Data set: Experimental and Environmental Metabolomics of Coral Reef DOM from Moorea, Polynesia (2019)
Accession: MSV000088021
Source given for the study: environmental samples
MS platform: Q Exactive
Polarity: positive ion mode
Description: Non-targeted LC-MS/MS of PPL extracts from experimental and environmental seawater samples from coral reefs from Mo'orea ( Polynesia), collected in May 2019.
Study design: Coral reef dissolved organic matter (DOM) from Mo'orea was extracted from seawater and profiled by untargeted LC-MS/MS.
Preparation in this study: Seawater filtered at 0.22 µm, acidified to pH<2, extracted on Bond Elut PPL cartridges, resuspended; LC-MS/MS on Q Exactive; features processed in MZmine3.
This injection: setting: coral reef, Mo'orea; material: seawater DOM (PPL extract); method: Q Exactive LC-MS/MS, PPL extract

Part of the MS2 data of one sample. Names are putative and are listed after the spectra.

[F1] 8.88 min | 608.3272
173.0808:999[C8H13O4+] 111.0440:642[C6H7O2+] 201.1120:642[C10H17O4+] 129.0545:517 155.0702:428[C8H11O3+] 373.1856:346[C18H29O8+] 101.0597:263[C5H9O2+] 147.0651:225 183.1015:197[C10H15O3+] 573.2905:189[C28H45O12+ (loss of H2O + NH3)]
[F2] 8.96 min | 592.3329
201.1124:999[C10H17O4+] 129.0547:407 401.2176:348[C20H33O8+ (loss of C8H17NO4)] 111.0442:312[C6H7O2+] 147.0653:300 329.1599:243[C16H25O7+] 183.1020:187[C10H15O3+] 101.0599:143[C5H9O2+] 529.2648:127[C26H41O11+ (loss of C2H9NO)] 592.3337:104[C28H50NO12+ precursor]
[F3] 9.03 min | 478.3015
243.1594:999[C13H23O4+] 189.1123:773[C9H17O4+] 129.0547:481 111.0441:465[C6H7O2+] 147.0653:371 171.1019:366[C9H15O3+] 201.1122:339[C10H17O4+] 97.1013:308[C7H13+] 101.0598:292[C5H9O2+] 215.1280:282[C11H19O4+]
[F4] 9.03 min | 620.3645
201.1122:999[C10H17O4+] 167.1068:511[C10H15O2+] 129.0547:455 147.0653:367 329.1597:325[C16H25O7+] 85.0649:309[C5H9O+] 111.0441:296[C6H7O2+] 401.2174:187[C20H33O8+] 121.1012:170[C9H13+] 183.1017:139[C10H15O3+]
[F5] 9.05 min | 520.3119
85.0650:999[C5H9O+] 111.0442:923[C6H7O2+] 201.1123:919[C10H17O4+] 413.2175:863 129.0547:845 83.0494:626[C5H7O+] 147.0653:500 231.1228:483[C11H19O5+] 101.0598:447[C5H9O2+] 183.1019:258[C10H15O3+]
[F6] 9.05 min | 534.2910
99.0441:999[C5H7O2+] 201.1122:590[C10H17O4+] 171.1017:558[C9H15O3+] 129.0547:465 111.0441:340[C6H7O2+] 147.0653:242 291.1958:213[C18H27O3+] 183.1018:171[C10H15O3+] 101.0598:143[C5H9O2+] 299.1492:121[C15H23O6+]
[F7] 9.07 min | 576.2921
323.1392:999[C19H19N2O3+] 150.0550:879[C8H8NO2+] 132.0444:878[C8H6NO+] 129.0546:626 111.0441:579[C6H7O2+] 201.1122:359[C10H17O4+] 147.0652:317 541.2546:257[C29H37N2O8+ (loss of H2O + NH3)] 101.0598:256[C5H9O2+] 269.0922:253[C15H13N2O3+]
[F8] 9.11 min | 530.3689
291.1957:999[C18H27O3+] 133.1013:290[C10H13+] 151.1119:268[C10H15O+] 109.0649:220[C7H9O+] 123.0805:218[C8H11O+] 273.1852:159[C18H25O2+] 93.0700:136[C7H9+] 149.0963:92[C10H13O+] 237.1478:91[C14H21O3+] 169.1225:84[C10H17O2+]
[F9] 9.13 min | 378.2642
143.1067:999[C8H15O2+] 288.1960:783[C18H26NO2+ (loss of C4H10O2)] 246.1490:396[C15H20NO2+ (loss of C7H16O2)] 260.2010:391[C17H26NO+ (loss of C5H10O3)] 111.0441:283[C6H7O2+] 129.0546:170 101.0598:156[C5H9O2+] 218.1541:154[C14H20NO+ (loss of C8H16O3)] 201.1121:98[C10H17O4+ (loss of C12H19N)] 136.1122:91[C9H14N+]
[F10] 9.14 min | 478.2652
115.0754:999[C6H11O2+] 201.1122:332[C10H17O4+] 111.0442:271[C6H7O2+] 129.0547:239 261.1335:173[C12H21O6+] 315.1805:130[C16H27O6+ (loss of C6H13NO4)] 183.1017:110[C10H15O3+] 101.0598:101[C5H9O2+] 147.0653:83 113.0962:70[C7H13O+]
[F11] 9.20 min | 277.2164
171.1381:999[C10H19O2+ (loss of C8H10)] 277.2166:445[C18H29O2+ precursor] 93.0700:170[C7H9+ (loss of C11H20O2)] 235.1694:166[C15H23O2+ (loss of C3H6)] 107.0856:160[C8H11+ (loss of C10H18O2)] 105.0700:130[C8H9+ (loss of C10H20O2)] 131.0856:130[C10H11+ (loss of C8H18O2)] 121.1012:122[C9H13+ (loss of C9H16O2)] 135.1169:111[C10H15+ (loss of C8H14O2)] 81.0701:110[C6H9+ (loss of C12H20O2)]
[F12] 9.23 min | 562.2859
173.0812:999[C8H13O4+] 562.2856:606[C26H44NO12+ precursor] 517.2285:437[C24H37O12+ (loss of C2H7N)] 111.0442:345[C6H7O2+] 155.0706:294[C8H11O3+] 129.0547:258 201.1123:221[C10H17O4+] 147.0656:148 291.1954:133[C18H27O3+] 101.0597:132[C5H9O2+]

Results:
F1 (608.3272): Likely formula C28H46O13 ([M+NH4]+, ion C28H50NO13+). (p = 0.98).
Chance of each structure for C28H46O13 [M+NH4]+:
  O=C(O)CCCCC(=O)OCCCCOC(=O)CCCCC(=O)OCCCCOC(=O)CCCCC(=O)OCCO (in silico): 0.19
  something else: 0.81
F2 (592.3329): Likely formula C28H46O12 ([M+NH4]+, ion C28H50NO12+). (p = 0.90)
F3 (478.3015): Ion formula C23H44NO9+; adduct and structure open. (p = 0.98)
F4 (620.3645): Likely formula C30H50O12 ([M+NH4]+, ion C30H54NO12+). (p = 0.96)
F5 (520.3119): Likely formula C25H42O10 ([M+NH4]+, ion C25H46NO10+).
F6 (534.2910): Likely formula C25H40O11 ([M+NH4]+, ion C25H44NO11+).
F7 (576.2921): Likely formula C29H38N2O9 ([M+NH4]+, ion C29H42N3O9+). (p = 0.90)
F8 (530.3689): Likely formula C28H48O8 ([M+NH4]+, ion C28H52NO8+). (p = 0.98)
F9 (378.2642): Ion formula C22H36NO4+; adduct and structure open. (p = 0.99)
F10 (478.2652): Likely formula C22H36O10 ([M+NH4]+, ion C22H40NO10+). Class: Carboxylic acids and derivatives. (p = 0.99)
F11 (277.2164): Ion formula C18H29O2+; adduct and structure open. May be an in-source fragment. (p = 1.00)
F12 (562.2859): Ion formula probably C26H44NO12+. (p = 0.77)
